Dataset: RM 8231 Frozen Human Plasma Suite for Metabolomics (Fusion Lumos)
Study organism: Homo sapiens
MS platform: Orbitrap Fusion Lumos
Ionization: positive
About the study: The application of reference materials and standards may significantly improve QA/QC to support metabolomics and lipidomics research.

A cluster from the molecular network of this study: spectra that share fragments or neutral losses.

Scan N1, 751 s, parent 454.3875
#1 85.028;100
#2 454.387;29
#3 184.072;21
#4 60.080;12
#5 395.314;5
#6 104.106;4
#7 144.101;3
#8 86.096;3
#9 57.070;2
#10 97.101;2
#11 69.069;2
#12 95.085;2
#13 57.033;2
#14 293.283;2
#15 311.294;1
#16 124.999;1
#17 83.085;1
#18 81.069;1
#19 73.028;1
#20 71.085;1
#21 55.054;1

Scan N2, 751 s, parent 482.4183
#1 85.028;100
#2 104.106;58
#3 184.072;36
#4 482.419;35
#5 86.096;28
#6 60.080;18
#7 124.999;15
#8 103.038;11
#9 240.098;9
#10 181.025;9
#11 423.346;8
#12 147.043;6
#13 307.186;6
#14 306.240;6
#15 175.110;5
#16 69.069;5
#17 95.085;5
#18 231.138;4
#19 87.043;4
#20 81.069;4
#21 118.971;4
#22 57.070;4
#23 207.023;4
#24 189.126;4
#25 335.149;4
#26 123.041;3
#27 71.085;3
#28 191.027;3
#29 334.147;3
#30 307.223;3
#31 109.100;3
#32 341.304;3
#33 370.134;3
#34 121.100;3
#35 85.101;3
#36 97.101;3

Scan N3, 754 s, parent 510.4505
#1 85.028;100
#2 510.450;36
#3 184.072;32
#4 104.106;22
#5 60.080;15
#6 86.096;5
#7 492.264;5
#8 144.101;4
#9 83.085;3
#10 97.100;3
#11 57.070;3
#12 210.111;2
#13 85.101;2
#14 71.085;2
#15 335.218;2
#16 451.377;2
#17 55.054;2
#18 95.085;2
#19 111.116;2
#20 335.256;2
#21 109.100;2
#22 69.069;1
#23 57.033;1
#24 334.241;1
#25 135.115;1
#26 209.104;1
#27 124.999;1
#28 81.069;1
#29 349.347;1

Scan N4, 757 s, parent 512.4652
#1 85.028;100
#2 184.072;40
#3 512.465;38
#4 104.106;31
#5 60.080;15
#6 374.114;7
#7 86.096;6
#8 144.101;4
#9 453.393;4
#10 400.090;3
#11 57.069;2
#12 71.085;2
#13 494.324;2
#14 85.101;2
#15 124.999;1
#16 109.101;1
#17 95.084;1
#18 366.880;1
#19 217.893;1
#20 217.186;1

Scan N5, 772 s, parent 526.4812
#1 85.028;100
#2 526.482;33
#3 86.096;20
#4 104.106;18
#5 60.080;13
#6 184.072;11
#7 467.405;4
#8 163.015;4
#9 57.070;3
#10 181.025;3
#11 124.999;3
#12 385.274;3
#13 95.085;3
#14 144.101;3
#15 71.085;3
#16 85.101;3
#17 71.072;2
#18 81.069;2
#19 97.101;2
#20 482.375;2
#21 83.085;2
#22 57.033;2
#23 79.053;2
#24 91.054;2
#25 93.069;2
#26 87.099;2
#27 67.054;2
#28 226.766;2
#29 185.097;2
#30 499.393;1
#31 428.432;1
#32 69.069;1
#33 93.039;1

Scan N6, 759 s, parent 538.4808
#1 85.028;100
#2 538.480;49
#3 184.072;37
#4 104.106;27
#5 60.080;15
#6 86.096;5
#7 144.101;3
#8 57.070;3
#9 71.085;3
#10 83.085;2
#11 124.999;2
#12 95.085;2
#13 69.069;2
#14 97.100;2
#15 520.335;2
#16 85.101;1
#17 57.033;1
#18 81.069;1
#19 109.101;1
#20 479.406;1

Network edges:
N6 = N5 +C (12.000)
N5 = N2 +C3H8 (44.063)
N6 = N4 +C2H2 (26.016)
N6 = N3 +C2H4 (28.030)
N6 = N1 +C6H12 (84.093)

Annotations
N5: Peaks explained: 104.106 C5H14NO+, 86.096 C5H12N+, 85.028 C4H5O2+. Fragments are those of a acylcarnitine. Mass fits CAR 25:0, C32H63NO4, as [M+H]+.
N6: Assigned ions: 104.106 C5H14NO+, 86.096 C5H12N+, 85.028 C4H5O2+, 60.080 C3H10N+. Level 3: CAR 26:1 | C33H63NO4 | [M+H]+. The chain is known only by its carbons and double bonds.
N2: acylcarnitine; CAR 22:1; C29H55NO4; [M+H]+.
N4: acylcarnitine; CAR 24:0; C31H61NO4; [M+H]+.
N3: [M+H]+ of CAR 24:1, C31H59NO4 (rule-based lipid annotation).
N1: CAR 20:1, C27H51NO4, [M+H]+; acylcarnitine by its class-specific fragments. Double-bond position and branching are not determined.
